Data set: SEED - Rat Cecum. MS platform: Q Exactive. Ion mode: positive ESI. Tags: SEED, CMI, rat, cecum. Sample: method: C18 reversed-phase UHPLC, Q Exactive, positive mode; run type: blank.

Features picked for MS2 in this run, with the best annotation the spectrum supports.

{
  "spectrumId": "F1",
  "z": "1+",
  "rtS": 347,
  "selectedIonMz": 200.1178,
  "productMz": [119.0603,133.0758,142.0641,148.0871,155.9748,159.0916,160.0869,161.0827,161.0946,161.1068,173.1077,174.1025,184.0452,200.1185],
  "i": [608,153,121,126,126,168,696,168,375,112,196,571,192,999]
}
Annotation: Best ion formula, uncertain: C12H14N3+. (p = 0.64).
Annotated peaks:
- 119.0603: C7H7N2+ (loss of C5H7N)
- 133.0758: C8H9N2+ (loss of C4H5N)
- 142.0641: C10H8N+ (loss of C2H6N2)
- 148.0871: C8H10N3+ (loss of C4H4)
- 159.0916: C10H11N2+ (loss of C2H3N)
- 160.0869: C9H10N3+ (loss of C3H4)
- 161.0946: C9H11N3+•
- 161.1068: C10H13N2+ (loss of C2HN)
- 173.1077: C11H13N2+ (loss of HCN)
- 174.1025: C10H12N3+ (loss of C2H2)
- 200.1185: C12H14N3+ (precursor)

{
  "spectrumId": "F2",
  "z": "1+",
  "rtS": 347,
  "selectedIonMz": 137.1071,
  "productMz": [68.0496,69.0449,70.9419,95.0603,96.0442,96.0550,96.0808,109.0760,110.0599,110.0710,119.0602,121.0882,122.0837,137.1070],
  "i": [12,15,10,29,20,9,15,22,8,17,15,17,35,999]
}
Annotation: The ion is C8H13N2+. Likely class: Diazines. (p = 1.00).
Annotated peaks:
- 68.0496: C4H6N+ (loss of C4H7N)
- 69.0449: C3H5N2+ (loss of C5H8)
- 95.0603: C5H7N2+ (loss of C3H6)
- 96.0808: C6H10N+ (loss of C2H3N)
- 109.0760: C6H9N2+ (loss of C2H4)
- 121.0882: C8H11N+•
- 122.0837: C7H10N2+•
- 137.1070: C8H13N2+ (precursor)

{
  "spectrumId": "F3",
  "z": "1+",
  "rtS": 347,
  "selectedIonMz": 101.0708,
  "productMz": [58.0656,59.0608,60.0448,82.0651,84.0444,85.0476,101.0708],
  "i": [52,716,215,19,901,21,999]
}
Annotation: Ion C4H9N2O+, likely [M+H]+ of C4H8N2O; structure open. (p = 0.91).
Annotated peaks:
- 58.0656: C3H8N+ (loss of HNCO)
- 59.0608: C2H7N2+ (loss of C2H2O)
- 60.0448: C2H6NO+ (loss of C2H3N)
- 84.0444: C4H6NO+ (loss of NH3)
- 101.0708: C4H9N2O+ (precursor)

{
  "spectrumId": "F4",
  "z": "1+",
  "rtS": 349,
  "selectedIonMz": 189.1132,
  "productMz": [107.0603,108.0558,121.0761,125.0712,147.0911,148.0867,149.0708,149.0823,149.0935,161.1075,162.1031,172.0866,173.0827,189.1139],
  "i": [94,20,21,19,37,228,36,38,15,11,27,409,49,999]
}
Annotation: The ion is C10H13N4+. (p = 1.00).
Annotated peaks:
- 107.0603: C6H7N2+ (loss of C4H6N2)
- 108.0558: C5H6N3+ (loss of C5H7N)
- 121.0761: C7H9N2+ (loss of C3H4N2)
- 147.0911: C9H11N2+ (loss of CH2N2)
- 148.0867: C8H10N3+ (loss of C2H3N)
- 149.0823: C7H9N4+ (loss of C3H4)
- 162.1031: C9H12N3+ (loss of HCN)
- 172.0866: C10H10N3+ (loss of NH3)
- 173.0827: C9H9N4+ (loss of CH4)
- 189.1139: C10H13N4+ (precursor)

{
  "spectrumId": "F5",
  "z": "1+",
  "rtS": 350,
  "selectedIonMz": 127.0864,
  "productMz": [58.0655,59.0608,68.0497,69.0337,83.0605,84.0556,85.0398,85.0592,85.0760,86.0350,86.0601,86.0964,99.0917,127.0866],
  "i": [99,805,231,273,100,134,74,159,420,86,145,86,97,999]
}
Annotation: Ion C6H11N2O+, likely [M+H]+ of C6H10N2O; structure open. (p = 0.90).
Annotated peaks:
- 58.0655: C3H8N+ (loss of C3H3NO)
- 59.0608: C2H7N2+ (loss of C4H4O)
- 68.0497: C4H6N+ (loss of C2H5NO)
- 69.0337: C4H5O+ (loss of C2H6N2)
- 83.0605: C4H7N2+ (loss of C2H4O)
- 85.0398: C3H5N2O+ (loss of C3H6)
- 85.0760: C4H9N2+ (loss of C2H2O)
- 86.0601: C4H8NO+ (loss of C2H3N)
- 99.0917: C5H11N2+ (loss of CO)
- 127.0866: C6H11N2O+ (precursor)
Chance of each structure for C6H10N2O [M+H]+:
- 2,4-dimethyl-4,5-dihydro-1H-pyrimidin-6-one, CC1=NC(C)CC(=O)N1 (45%)
- 2-methyl-1,4,5,6-tetrahydro-1,3-diazepin-7-one, CC1=NCCCC(=O)N1 (6%)
- none of these (49%)

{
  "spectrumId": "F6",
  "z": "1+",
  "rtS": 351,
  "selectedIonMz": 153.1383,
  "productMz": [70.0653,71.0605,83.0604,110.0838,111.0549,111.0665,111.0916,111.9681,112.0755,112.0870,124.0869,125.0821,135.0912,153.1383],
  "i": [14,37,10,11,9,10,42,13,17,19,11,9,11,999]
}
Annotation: The ion is C9H17N2+. (p = 0.98).
Annotated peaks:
- 70.0653: C4H8N+ (loss of C5H9N)
- 71.0605: C3H7N2+ (loss of C6H10)
- 83.0604: C4H7N2+ (loss of C5H10)
- 111.0916: C6H11N2+ (loss of C3H6)
- 153.1383: C9H17N2+ (precursor)

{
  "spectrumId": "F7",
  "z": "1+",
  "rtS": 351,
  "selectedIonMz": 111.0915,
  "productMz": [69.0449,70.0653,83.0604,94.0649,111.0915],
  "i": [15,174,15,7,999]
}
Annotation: The ion is C6H11N2+. (p = 1.00).
Annotated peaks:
- 69.0449: C3H5N2+ (loss of C3H6)
- 70.0653: C4H8N+ (loss of C2H3N)
- 83.0604: C4H7N2+ (loss of C2H4)
- 94.0649: C6H8N+ (loss of NH3)
- 111.0915: C6H11N2+ (precursor)

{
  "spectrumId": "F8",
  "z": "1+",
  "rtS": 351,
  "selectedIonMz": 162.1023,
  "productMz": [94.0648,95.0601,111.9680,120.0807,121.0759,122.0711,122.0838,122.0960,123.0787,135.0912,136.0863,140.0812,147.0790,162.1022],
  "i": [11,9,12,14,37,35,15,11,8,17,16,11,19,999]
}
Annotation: The ion is C9H12N3+. (p = 1.00).
Annotated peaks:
- 94.0648: C6H8N+ (loss of C3H4N2)
- 95.0601: C5H7N2+ (loss of C4H5N)
- 120.0807: C8H10N+ (loss of CH2N2)
- 121.0759: C7H9N2+ (loss of C2H3N)
- 122.0711: C6H8N3+ (loss of C3H4)
- 122.0838: C7H10N2+•
- 122.0960: C8H12N+ (loss of CN2)
- 123.0787: C6H9N3+•
- 135.0912: C8H11N2+ (loss of HCN)
- 136.0863: C7H10N3+ (loss of C2H2)
- 147.0790: C8H9N3+•
- 162.1022: C9H12N3+ (precursor)

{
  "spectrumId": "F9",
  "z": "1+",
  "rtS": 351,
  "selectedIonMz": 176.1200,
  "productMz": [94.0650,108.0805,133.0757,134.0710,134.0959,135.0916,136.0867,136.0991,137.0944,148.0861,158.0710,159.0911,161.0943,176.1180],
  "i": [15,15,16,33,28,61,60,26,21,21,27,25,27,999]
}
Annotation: The ion is C10H14N3+. (p = 0.92).
Annotated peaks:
- 94.0650: C6H8N+ (loss of C4H6N2)
- 108.0805: C7H10N+ (loss of C3H4N2)
- 133.0757: C8H9N2+ (loss of C2H5N)
- 134.0710: C7H8N3+ (loss of C3H6)
- 134.0959: C9H12N+ (loss of CH2N2)
- 135.0916: C8H11N2+ (loss of C2H3N)
- 136.0867: C7H10N3+ (loss of C3H4)
- 136.0991: C8H12N2+•
- 137.0944: C7H11N3+•
- 148.0861: C8H10N3+ (loss of C2H4)
- 159.0911: C10H11N2+ (loss of NH3)
- 161.0943: C9H11N3+•
- 176.1180: C10H14N3+ (precursor)

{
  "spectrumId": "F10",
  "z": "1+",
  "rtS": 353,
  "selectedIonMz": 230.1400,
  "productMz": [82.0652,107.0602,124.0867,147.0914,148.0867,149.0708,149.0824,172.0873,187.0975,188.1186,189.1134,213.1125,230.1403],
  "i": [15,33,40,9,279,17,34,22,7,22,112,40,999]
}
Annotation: The ion is C12H16N5+. Likely class: Diazines. (p = 1.00).
Annotated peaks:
- 82.0652: C5H8N+
- 107.0602: C6H7N2+
- 124.0867: C6H10N3+
- 148.0867: C8H10N3+ (loss of C4H6N2)
- 149.0824: C7H9N4+ (loss of C5H7N)
- 172.0873: C10H10N3+ (loss of C2H6N2)
- 188.1186: C11H14N3+ (loss of CH2N2)
- 189.1134: C10H13N4+ (loss of C2H3N)
- 213.1125: C12H13N4+ (loss of NH3)
- 230.1403: C12H16N5+ (precursor)

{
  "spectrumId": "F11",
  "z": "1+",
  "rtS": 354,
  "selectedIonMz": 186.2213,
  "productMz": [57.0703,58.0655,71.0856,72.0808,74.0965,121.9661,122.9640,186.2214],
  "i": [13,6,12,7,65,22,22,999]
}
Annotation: The ion is C12H28N+. Likely class: Organonitrogen compounds. (p = 1.00).
Annotated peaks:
- 57.0703: C4H9+
- 58.0655: C3H8N+
- 71.0856: C5H11+
- 72.0808: C4H10N+
- 74.0965: C4H12N+
- 186.2214: C12H28N+ (precursor)

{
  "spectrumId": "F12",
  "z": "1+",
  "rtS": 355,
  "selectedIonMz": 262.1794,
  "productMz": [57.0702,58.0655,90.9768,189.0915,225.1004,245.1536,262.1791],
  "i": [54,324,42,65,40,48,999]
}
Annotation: The ion is C16H24NO2+. (p = 1.00).
Annotated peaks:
- 57.0702: C4H9+
- 58.0655: C3H8N+
- 189.0915: C12H13O2+ (loss of C4H11N)
- 245.1536: C16H21O2+ (loss of NH3)
- 262.1791: C16H24NO2+ (precursor)

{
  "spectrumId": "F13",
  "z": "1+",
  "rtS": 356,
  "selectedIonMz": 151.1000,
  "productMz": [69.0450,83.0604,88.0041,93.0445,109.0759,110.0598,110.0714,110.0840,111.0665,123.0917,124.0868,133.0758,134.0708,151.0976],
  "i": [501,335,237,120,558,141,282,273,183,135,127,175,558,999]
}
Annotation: The ion is C7H11N4+. (p = 0.92).
Annotated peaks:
- 69.0450: C3H5N2+ (loss of C4H6N2)
- 83.0604: C4H7N2+ (loss of C3H4N2)
- 93.0445: C5H5N2+ (loss of C2H6N2)
- 109.0759: C6H9N2+ (loss of CH2N2)
- 110.0714: C5H8N3+ (loss of C2H3N)
- 111.0665: C4H7N4+ (loss of C3H4)
- 124.0868: C6H10N3+ (loss of HCN)
- 134.0708: C7H8N3+ (loss of NH3)
- 151.0976: C7H11N4+ (precursor)

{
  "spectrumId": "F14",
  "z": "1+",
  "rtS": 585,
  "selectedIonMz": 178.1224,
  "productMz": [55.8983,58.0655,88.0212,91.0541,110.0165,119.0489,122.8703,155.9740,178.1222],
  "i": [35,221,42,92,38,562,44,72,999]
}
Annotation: The ion is C11H16NO+. (p = 1.00).
Annotated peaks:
- 58.0655: C3H8N+
- 91.0541: C7H7+ (loss of C4H9NO)
- 119.0489: C8H7O+ (loss of C3H9N)
- 178.1222: C11H16NO+ (precursor)
Chance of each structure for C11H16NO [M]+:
- (3-formylphenyl)methyl-trimethylazanium, C[N+](C)(C)Cc1cccc(C=O)c1 (17%)
- (2-formylphenyl)methyl-trimethylazanium, C[N+](C)(C)Cc1ccccc1C=O (17%)
- trimethyl(phenacyl)azanium, C[N+](C)(C)CC(=O)c1ccccc1 (16%)
- (4-formylphenyl)methyl-trimethylazanium, C[N+](C)(C)Cc1ccc(C=O)cc1 (4%)
- none of these (46%)

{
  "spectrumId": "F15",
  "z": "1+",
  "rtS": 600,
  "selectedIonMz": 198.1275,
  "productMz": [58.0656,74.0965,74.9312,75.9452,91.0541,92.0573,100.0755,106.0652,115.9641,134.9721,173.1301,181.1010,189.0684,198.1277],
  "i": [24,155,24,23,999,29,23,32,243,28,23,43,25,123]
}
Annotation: The ion is C14H16N+. (p = 1.00).
Annotated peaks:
- 91.0541: C7H7+
- 181.1010: C14H13+ (loss of NH3)
- 198.1277: C14H16N+ (precursor)

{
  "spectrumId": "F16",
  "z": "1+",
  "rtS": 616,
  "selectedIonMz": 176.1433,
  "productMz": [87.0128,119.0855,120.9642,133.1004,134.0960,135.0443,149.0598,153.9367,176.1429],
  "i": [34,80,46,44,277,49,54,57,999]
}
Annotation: The ion is C12H18N+. (p = 0.99).
Annotated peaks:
- 119.0855: C9H11+ (loss of C3H7N)
- 133.1004: C10H13+ (loss of C2H5N)
- 134.0960: C9H12N+ (loss of C3H6)
- 176.1429: C12H18N+ (precursor)

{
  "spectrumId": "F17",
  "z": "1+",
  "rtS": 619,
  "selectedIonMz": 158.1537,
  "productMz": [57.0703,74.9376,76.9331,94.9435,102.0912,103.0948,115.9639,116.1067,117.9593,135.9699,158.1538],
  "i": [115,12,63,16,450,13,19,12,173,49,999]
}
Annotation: Ion C9H20NO+, likely [M+H]+ of C9H19NO; structure open. (p = 0.91).
Annotated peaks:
- 57.0703: C4H9+
- 102.0912: C5H12NO+ (loss of C4H8)
- 158.1538: C9H20NO+ (precursor)

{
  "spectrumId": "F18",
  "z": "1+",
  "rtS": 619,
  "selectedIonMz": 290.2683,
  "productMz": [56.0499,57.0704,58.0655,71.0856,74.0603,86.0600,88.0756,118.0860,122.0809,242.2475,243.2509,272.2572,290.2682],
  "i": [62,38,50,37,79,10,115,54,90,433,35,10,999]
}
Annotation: The ion is C16H36NO3+. Likely class: Organonitrogen compounds. (p = 0.99).
Annotated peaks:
- 56.0499: C3H6N+
- 57.0704: C4H9+
- 58.0655: C3H8N+
- 71.0856: C5H11+
- 74.0603: C3H8NO+
- 88.0756: C4H10NO+
- 118.0860: C5H12NO2+
- 122.0809: C4H12NO3+
- 242.2475: C15H32NO+ (loss of CH4O2)
- 290.2682: C16H36NO3+ (precursor)

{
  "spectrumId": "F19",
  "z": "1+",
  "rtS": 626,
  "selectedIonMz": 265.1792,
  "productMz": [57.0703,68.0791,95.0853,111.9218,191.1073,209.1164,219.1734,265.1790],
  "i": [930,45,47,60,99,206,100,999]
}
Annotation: The ion is C16H25O3+. (p = 1.00).
Annotated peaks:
- 57.0703: C4H9+
- 95.0853: C7H11+
- 191.1073: C12H15O2+ (loss of C4H10O)
- 209.1164: C12H17O3+ (loss of C4H8)
- 219.1734: C15H23O+ (loss of CH2O2)
- 265.1790: C16H25O3+ (precursor)

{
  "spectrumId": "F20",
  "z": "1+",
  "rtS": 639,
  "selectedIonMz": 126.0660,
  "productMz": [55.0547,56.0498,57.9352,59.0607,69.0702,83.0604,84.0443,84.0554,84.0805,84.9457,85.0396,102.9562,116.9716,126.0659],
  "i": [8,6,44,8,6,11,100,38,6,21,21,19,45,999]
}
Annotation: Ion C5H8N3O+, likely [M+H]+ of C5H7N3O; structure open. (p = 0.99).
Annotated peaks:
- 55.0547: C4H7+ (loss of CHN3O)
- 56.0498: C3H6N+ (loss of C2H2N2O)
- 59.0607: C2H7N2+ (loss of C3HNO)
- 83.0604: C4H7N2+ (loss of HNCO)
- 84.0443: C4H6NO+ (loss of CH2N2)
- 84.0554: C3H6N3+ (loss of C2H2O)
- 85.0396: C3H5N2O+ (loss of C2H3N)
- 126.0659: C5H8N3O+ (precursor)
Chance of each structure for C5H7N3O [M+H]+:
- 2-amino-4-hydroxy-6-methylpyrimidine, Cc1cc(O)nc(N)n1 (30%)
- none of these (70%)
